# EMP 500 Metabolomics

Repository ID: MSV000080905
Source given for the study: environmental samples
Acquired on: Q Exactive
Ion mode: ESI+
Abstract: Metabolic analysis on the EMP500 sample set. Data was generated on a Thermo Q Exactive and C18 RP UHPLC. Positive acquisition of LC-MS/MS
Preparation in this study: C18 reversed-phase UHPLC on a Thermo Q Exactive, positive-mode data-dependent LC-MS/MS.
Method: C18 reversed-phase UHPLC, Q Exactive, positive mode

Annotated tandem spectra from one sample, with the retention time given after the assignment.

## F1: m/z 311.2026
m/z 57.0704=110 [C4H9+] | 67.0547=89 [C5H7+] | 69.0702=145 [C5H9+] | 71.0858=57 [C5H11+] | 73.0288=64 [C3H5O2+] | 79.0546=70 [C6H7+] | 81.0701=218 [C6H9+] | 83.0856=102 [C6H11+] | 85.0649=63 [C5H9O+] | 89.0598=65 | 91.0542=67 [C7H7+] | 93.0699=210 [C7H9+] | 95.0855=387 [C7H11+] | 105.0700=135 [C8H9+] | 107.0492=999 [C7H7O+] | 107.0857=167 [C8H11+] | 109.1013=204 [C8H13+] | 111.0806=69 [C7H11O+] | 113.0963=160 [C7H13O+] | 119.0856=137 [C9H11+] | 121.1013=285 [C9H13+] | 123.1171=79 [C9H15+] | 125.0965=72 [C8H13O+] | 131.0860=61 [C10H11+] | 133.1014=165 [C10H13+] | 135.1170=88 [C10H15+] | 137.0962=59 [C9H13O+] | 139.1119=58 [C9H15O+] | 145.1010=120 [C11H13+] | 147.1169=86 [C11H15+] | 149.0962=83 [C10H13O+] | 159.1169=115 [C12H15+] | 161.1327=61 [C12H17+] | 275.2014=144 [C18H27O2+] | 293.2115=81 | 311.2020=392 [C18H31O2S+ (precursor)].
Annotation: C18H31O2S+ fits the precursor and fragments; [M+H]+ of C18H30O2S. Structure not assigned. It comes off at 3.7 min.

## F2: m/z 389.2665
m/z 67.0549=20 | 81.0701=75 [C6H9+] | 83.0858=35 | 93.0702=37 | 95.0856=50 [C7H11+] | 107.0858=44 [C8H11+] | 108.0808=61 | 109.1014=35 | 119.0858=33 | 121.1014=44 [C9H13+] | 133.1013=32 | 145.1012=33 | 147.1172=20 | 159.1172=31 | 189.1640=36 | 282.1238=48 | 329.2451=999 [C20H34NaO2+] | 330.2472=104.
Annotation: Ion C22H38NaO4+, likely [M+Na]+ of C22H38O4; structure open. Class: Prenol lipids. It comes off at 3.9 min.
Possible structures for C22H38O4 [M+Na]+ (probability): CC(=O)OC1(C)CCC2C(C)(C)CCCC2(C)C1CCC(C)CC(=O)O 7% | C=CC(C)(O)CCC1C(C)(O)CC(OC(C)=O)C2C(C)(C)CCCC21C 5% | other 88%

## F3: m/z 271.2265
m/z 55.0548=440 [C4H7+] | 57.0704=231 [C4H9+] | 67.0545=326 [C5H7+] | 69.0702=999 [C5H9+] | 79.0544=208 [C6H7+] | 81.0701=807 [C6H9+] | 83.0857=870 [C6H11+] | 85.0649=166 | 93.0698=435 [C7H9+] | 95.0856=930 [C7H11+] | 97.0649=223 [C6H9O+] | 97.1013=919 [C7H13+] | 99.0805=184 | 105.0699=257 [C8H9+] | 107.0857=454 [C8H11+] | 109.0648=208 [C7H9O+] | 109.1013=579 [C8H13+] | 111.0806=192 [C7H11O+] | 111.1170=300 | 119.0857=290 [C9H11+] | 121.1013=719 [C9H13+] | 123.1167=220 [C9H15+] | 125.0966=158 | 133.1011=365 [C10H13+] | 135.1169=569 [C10H15+] | 137.0963=197 [C9H13O+] | 139.1118=230 | 147.1170=499 [C11H15+] | 149.1324=278 [C11H17+] | 161.1327=330 | 173.0965=219 | 175.1477=151 [C13H19+] | 217.1954=572 [C16H25+] | 229.0979=353 | 235.2047=428 | 253.2169=255 [C16H29O2+].
Annotation: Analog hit: Nephrosteranic acid | CCCCCCCCCCCC1OC(=O)C(C)C1C(=O)O | [M+H]+ | delta -27.9949 | -CO. Likely C16H30O3, observed as [M+H]+. The scaffold is a hypothesis. It comes off at 3.2 min.

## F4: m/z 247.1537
m/z 55.0548=180 [C4H7+] | 69.0705=28 | 70.0657=24 | 81.0704=50 [C6H9+] | 83.0493=146 [C5H7O+] | 88.0760=23 | 93.0701=51 [C7H9+] | 95.0859=47 [C7H11+] | 101.0598=999 [C5H9O2+] | 106.0867=20 | 109.1018=27 | 119.0862=23 | 121.1016=21 | 124.0870=523 | 129.0910=280 [C7H13O2+] | 145.1019=23 | 147.1020=22 | 159.1171=22 | 187.1123=29 | 220.0757=114 | 228.2328=48 | 229.1599=22.
Annotation: Ion formula C12H23O5+; adduct and structure open. It comes off at 3.1 min.
Possible structures for C12H22O5 [M+H]+ (probability): CCOC(=O)CCCCOC(=O)CCCCO (in silico) 11% | O=C(O)CCCCCCOC(=O)CCCCO (in silico) 4% | other 85%

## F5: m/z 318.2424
m/z 67.0546=123 [C5H7+] | 81.0700=230 [C6H9+] | 83.0493=121 [C5H7O+] | 83.0858=141 [C6H11+] | 93.0700=263 [C7H9+] | 95.0856=287 [C7H11+] | 97.0650=74 [C6H9O+] | 105.0701=190 [C8H9+] | 107.0855=229 [C8H11+] | 109.0649=141 [C7H9O+] | 109.1014=234 [C8H13+] | 113.0598=146 [C6H9O2+] | 119.0856=212 [C9H11+] | 121.1011=381 [C9H13+] | 123.0808=139 [C8H11O+] | 131.0859=129 [C10H11+] | 133.0650=191 [C9H9O+] | 133.1012=166 [C10H13+] | 135.0805=877 [C9H11O+] | 135.1168=79 [C10H15+] | 137.0964=264 [C9H13O+] | 145.1016=75 [C11H13+] | 147.1166=158 [C11H15+] | 149.0960=141 [C10H13O+] | 151.0755=69 [C9H11O2+] | 159.1171=126 [C12H15+] | 167.1069=189 [C10H15O2+] | 173.1326=169 [C13H17+] | 189.1274=152 [C13H17O+] | 213.1646=136 [C16H21+] | 215.1436=120 [C15H19O+] | 231.1746=178 [C16H23O+] | 255.1753=77 [C18H23O+] | 273.1849=999 [C18H25O2+] | 274.1896=118 | 301.2154=146 [C20H29O2+].
Annotation: Ion formula C20H32NO2+; adduct and structure open. It comes off at 3.7 min.

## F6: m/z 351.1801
m/z 57.0704=56 [C4H9+] | 69.0338=40 | 81.0699=59 [C6H9+] | 83.0492=64 [C5H7O+] | 93.0701=22 | 95.0489=48 [C6H7O+] | 95.0857=38 | 97.0650=40 | 99.0440=44 [C5H7O2+] | 105.0698=21 | 107.0853=43 [C8H11+] | 109.0648=55 [C7H9O+] | 109.1010=45 [C8H13+] | 119.0855=38 | 121.1013=119 [C9H13+] | 123.0804=20 | 125.0598=221 [C7H9O2+] | 133.1010=40 [C10H13+] | 135.0806=22 | 135.1168=21 | 157.1011=62 [C12H13+] | 163.1119=459 [C11H15O+] | 167.0705=22 | 169.0500=21 | 175.1117=21 | 179.0702=21 | 181.1224=999 [C11H17O2+] | 182.1263=39 | 185.0962=64 [C13H13O+] | 193.1229=21 | 217.1223=94 [C14H17O2+] | 235.1333=59 [C14H19O3+] | 333.1687=24 | 333.2055=46 | 351.1776=185 [C19H27O6+ (precursor)].
Annotation: Best ion formula, uncertain: C19H27O6+. It comes off at 2.9 min.
Possible structures for C19H26O6 [M+H]+ (probability): CC(=CC=C(O)C(=O)O)C(=O)CCC1C(=O)CCC2(C)C(O)CCC12 24% | other 76%

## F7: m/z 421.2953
m/z 55.0548=61 [C4H7+] | 57.0704=64 [C4H9+] | 67.0546=108 [C5H7+] | 69.0702=204 [C5H9+] | 71.0494=35 | 81.0701=285 [C6H9+] | 83.0857=280 [C6H11+] | 85.0650=25 | 95.0856=386 [C7H11+] | 97.1013=209 [C7H13+] | 109.1013=256 [C8H13+] | 111.1169=92 [C8H15+] | 119.0494=26 | 123.1168=135 [C9H15+] | 125.1326=46 [C9H17+] | 137.1325=62 [C10H17+] | 147.0442=999 [C9H7O2+] | 148.0475=32 | 151.1484=32 | 165.0547=80 [C9H9O3+] | 165.1640=27 | 221.2261=28 | 239.2375=51 [C16H31O+] | 257.2477=95 [C16H33O2+].
Annotation: Ion formula C25H41O5+; adduct and structure open. It comes off at 4.1 min.

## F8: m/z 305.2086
m/z 67.0547=40 [C5H7+] | 69.0703=70 [C5H9+] | 81.0700=91 [C6H9+] | 83.0492=26 [C5H7O+] | 83.0856=23 [C6H11+] | 85.0651=22 [C5H9O+] | 91.0542=136 [C7H7+] | 93.0699=82 [C7H9+] | 95.0493=24 [C6H7O+] | 95.0856=83 [C7H11+] | 97.0650=41 [C6H9O+] | 107.0858=88 [C8H11+] | 109.0647=44 [C7H9O+] | 109.1013=115 [C8H13+] | 113.0961=347 [C7H13O+] | 114.0993=41 | 119.0859=45 [C9H11+] | 121.1013=166 [C9H13+] | 123.0808=25 [C8H11O+] | 125.0597=26 [C7H9O2+] | 125.0962=21 [C8H13O+] | 133.1013=49 [C10H13+] | 135.0807=24 [C9H11O+] | 135.1172=26 [C10H15+] | 145.1014=43 [C11H13+] | 147.1170=45 [C11H15+] | 153.1278=58 [C10H17O+] | 159.1173=25 [C12H15+] | 205.1227=24 | 223.1335=24 | 241.1434=155 | 242.1478=42 | 245.1540=79 | 287.1646=91 | 287.2033=100 | 305.2087=999 [C17H30NaO3+ (precursor)].
Annotation: Ion formula C17H30NaO3+; adduct and structure open. This ion alone may not settle the call. It comes off at 3.8 min.

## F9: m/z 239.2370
m/z 55.0548=197 [C4H7+] | 57.0704=185 [C4H9+] | 67.0546=422 [C5H7+] | 69.0702=649 [C5H9+] | 71.0495=367 [C4H7O+] | 71.0861=100 [C5H11+] | 81.0701=853 [C6H9+] | 83.0857=558 [C6H11+] | 85.0650=148 [C5H9O+] | 89.0598=397 | 93.0701=87 [C7H9+] | 95.0856=999 [C7H11+] | 97.0650=82 [C6H9O+] | 97.1013=417 [C7H13+] | 99.0807=84 [C6H11O+] | 107.0856=134 [C8H11+] | 109.1013=518 [C8H13+] | 111.0443=41 | 111.0808=89 [C7H11O+] | 111.1168=135 [C8H15+] | 119.0856=67 | 121.1012=246 [C9H13+] | 123.0810=79 | 123.1168=370 [C9H15+] | 125.0967=78 [C8H13O+] | 133.0861=170 | 133.1016=43 | 135.1175=125 | 137.1327=144 [C10H17+] | 147.1174=74 | 163.1488=81 | 177.1646=90 [C13H21+] | 181.1228=133 | 194.1907=201 | 221.1908=43 | 239.2393=127 [C16H31O+ (precursor)].
Annotation: Ion formula C16H31O+; adduct and structure open. It comes off at 3.2 min.

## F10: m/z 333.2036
m/z 55.0548=19 [C4H7+] | 67.0547=15 [C5H7+] | 69.0704=40 [C5H9+] | 71.0495=17 [C4H7O+] | 81.0702=78 [C6H9+] | 83.0494=18 [C5H7O+] | 91.0545=43 [C7H7+] | 93.0701=43 [C7H9+] | 95.0492=43 [C6H7O+] | 95.0855=84 [C7H11+] | 101.0597=19 [C5H9O2+] | 105.0699=21 [C8H9+] | 107.0857=43 [C8H11+] | 109.0650=23 [C7H9O+] | 109.1015=61 [C8H13+] | 115.0755=42 [C6H11O2+] | 119.0859=45 [C9H11+] | 121.1016=62 [C9H13+] | 123.0809=21 [C8H11O+] | 123.1171=56 [C9H15+] | 131.0865=19 [C10H11+] | 133.1012=22 [C10H13+] | 135.0808=17 [C9H11O+] | 135.1169=23 [C10H15+] | 137.0963=15 [C9H13O+] | 147.1167=16 [C11H15+] | 149.0964=107 [C10H13O+] | 159.1179=18 [C12H15+] | 177.0911=15 [C11H13O2+] | 201.1656=40 | 213.1267=20 [C15H17O+] | 219.1743=17 [C15H23O+] | 269.1898=39 | 270.2800=64 | 315.1990=33 | 333.2045=999 [C18H30NaO4+ (precursor)].
Annotation: Ion C18H30NaO4+, likely [M+Na]+ of C18H30O4; structure open. It comes off at 3.7 min.

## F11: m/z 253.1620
m/z 55.0548=60 [C4H7+] | 67.0546=101 [C5H7+] | 69.0702=115 [C5H9+] | 75.0266=254 [C3H7S+] | 79.0544=162 [C6H7+] | 81.0701=999 [C6H9+] | 83.0857=62 [C6H11+] | 87.0265=40 | 91.0543=51 [C7H7+] | 93.0699=326 [C7H9+] | 95.0856=345 [C7H11+] | 99.0264=124 [C5H7S+] | 99.0804=39 | 105.0700=159 [C8H9+] | 107.0856=568 [C8H11+] | 109.1013=313 [C8H13+] | 111.0265=39 | 113.0421=65 [C6H9S+] | 119.0856=191 [C9H11+] | 121.1013=272 [C9H13+] | 123.1168=128 [C9H15+] | 125.0962=48 [C8H13O+] | 131.0530=49 [C6H11OS+] | 133.1012=206 [C10H13+] | 135.1169=397 [C10H15+] | 145.1015=64 [C11H13+] | 147.1170=187 [C11H15+] | 149.1326=95 [C11H17+] | 157.0683=41 [C8H13OS+] | 159.1172=75 [C12H15+] | 161.1326=169 [C12H17+] | 163.1482=118 [C12H19+] | 165.0738=37 | 175.1488=38 | 203.1798=270 [C15H23+] | 253.1618=488 [C15H25OS+ (precursor)].
Annotation: Ion C15H25OS+, likely [M+H]+ of C15H24OS; structure open. It comes off at 3.0 min.
Possible structures for C15H24OS [M+H]+ (probability): CC(C)=CCCC(C)=CCC1C(C)=CCS1=O 26% | other 74%

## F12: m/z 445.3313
m/z 57.0704=155 [C4H9+] | 69.0703=437 [C5H9+] | 81.0700=829 [C6H9+] | 83.0856=208 [C6H11+] | 85.0651=175 [C5H9O+] | 93.0700=466 [C7H9+] | 95.0492=156 [C6H7O+] | 95.0855=999 [C7H11+] | 100.0760=161 | 105.0696=360 [C8H9+] | 107.0857=498 [C8H11+] | 109.1014=851 [C8H13+] | 119.0856=936 [C9H11+] | 121.1013=551 [C9H13+] | 123.0809=167 [C8H11O+] | 123.1168=233 [C9H15+] | 125.0964=158 [C8H13O+] | 133.0650=620 [C9H9O+] | 133.1014=408 [C10H13+] | 135.0803=220 [C9H11O+] | 135.1170=435 [C10H15+] | 137.0965=145 [C9H13O+] | 139.1120=149 [C9H15O+] | 145.1016=395 [C11H13+] | 147.1169=377 [C11H15+] | 149.0964=206 [C10H13O+] | 157.1015=145 [C12H13+] | 159.1170=176 [C12H15+] | 171.1173=173 [C13H15+] | 173.1331=189 [C13H17+] | 175.1485=171 [C13H19+] | 177.1281=171 [C12H17O+] | 177.1640=177 [C13H21+] | 183.1178=147 [C14H15+] | 277.1800=410 [C17H25O3+] | 409.3128=181.
Annotation: Ion formula C28H45O4+; adduct and structure open. It comes off at 4.0 min.

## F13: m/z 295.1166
m/z 55.0184=32 | 55.0548=30 | 57.0704=29 | 67.0546=48 [C5H7+] | 69.0702=72 [C5H9+] | 79.0544=24 | 81.0700=83 [C6H9+] | 83.0857=35 | 85.1015=36 | 91.0543=22 | 93.0700=47 [C7H9+] | 95.0493=24 | 95.0855=81 [C7H11+] | 97.0284=66 [C5H5O2+] | 99.0443=34 | 105.0700=43 [C8H9+] | 107.0856=67 [C8H11+] | 109.1011=58 [C8H13+] | 113.0960=24 | 119.0857=29 | 121.1014=44 [C9H13+] | 123.0806=26 | 123.1169=31 | 127.0392=36 | 133.0649=999 [C9H9O+] | 133.1014=31 | 134.0681=40 | 135.1167=29 | 139.1119=45 [C9H15O+] | 147.1173=24 | 149.1328=22 | 151.0757=47 [C9H11O2+] | 151.1120=25 | 165.1278=61 [C11H17O+] | 259.2067=22 | 277.2159=140.
Annotation: Ion formula C15H19O6+; adduct and structure open. It comes off at 3.9 min.

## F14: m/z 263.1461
m/z 55.0546=33 [C4H7+] | 57.0704=31 [C4H9+] | 67.0545=21 [C5H7+] | 69.0701=83 [C5H9+] | 81.0699=82 [C6H9+] | 83.0855=91 [C6H11+] | 85.0650=20 [C5H9O+] | 91.0541=20 [C7H7+] | 93.0698=25 [C7H9+] | 95.0854=109 [C7H11+] | 97.1014=20 [C7H13+] | 105.0695=32 [C8H9+] | 107.0853=69 [C8H11+] | 109.1010=69 [C8H13+] | 111.0801=22 [C7H11O+] | 119.0854=61 [C9H11+] | 121.1007=70 [C9H13+] | 123.1166=31 [C9H15+] | 133.1009=20 [C10H13+] | 135.1166=73 [C10H15+] | 149.0415=25 [C9H9S+] | 149.1317=25 [C11H17+] | 151.0578=33 [C9H11S+] | 159.1169=34 [C12H15+] | 161.0417=82 [C10H9S+] | 161.0959=25 [C11H13O+] | 163.0570=68 [C10H11S+] | 167.0521=20 [C9H11OS+] | 175.0577=317 [C11H11S+] | 177.0732=34 [C11H13S+] | 189.0733=247 [C12H13S+] | 203.0887=181 [C13H15S+] | 221.1525=20 | 245.1343=25 | 245.1899=22 | 263.1455=999 [C16H23OS+ (precursor)].
Annotation: Ion formula C16H23OS+; adduct and structure open. It comes off at 3.8 min.

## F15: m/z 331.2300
m/z 55.0548=223 [C4H7+] | 57.0703=227 [C4H9+] | 67.0546=401 [C5H7+] | 69.0703=646 [C5H9+] | 79.0543=119 [C6H7+] | 81.0701=814 [C6H9+] | 83.0858=335 [C6H11+] | 85.0649=77 [C5H9O+] | 87.0264=463 [C4H7S+] | 91.0543=152 [C7H7+] | 93.0698=290 [C7H9+] | 95.0856=999 [C7H11+] | 97.1012=253 [C7H13+] | 105.0700=248 [C8H9+] | 107.0859=371 [C8H11+] | 109.0647=125 | 109.1013=593 [C8H13+] | 119.0854=265 [C9H11+] | 121.1012=399 [C9H13+] | 123.0805=122 | 123.1170=407 [C9H15+] | 131.0856=132 [C10H11+] | 133.1018=306 | 135.1169=255 [C10H15+] | 137.1325=126 [C10H17+] | 145.1013=122 [C11H13+] | 147.1169=162 [C11H15+] | 149.1326=173 [C11H17+] | 157.1038=164 | 159.1172=125 [C12H15+] | 161.1324=160 | 171.1180=126 | 291.1923=128 | 295.2067=237 | 313.2187=391 | 331.2268=419 [C18H35O3S+ (precursor)].
Annotation: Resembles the [M+H]+ spectrum of FA 18:1;O2 (m/z 315.2530); the precursor differs by +S -O. So [M+H]+ of C18H34O3S. The formula is firmer than the structure. It comes off at 4.4 min.
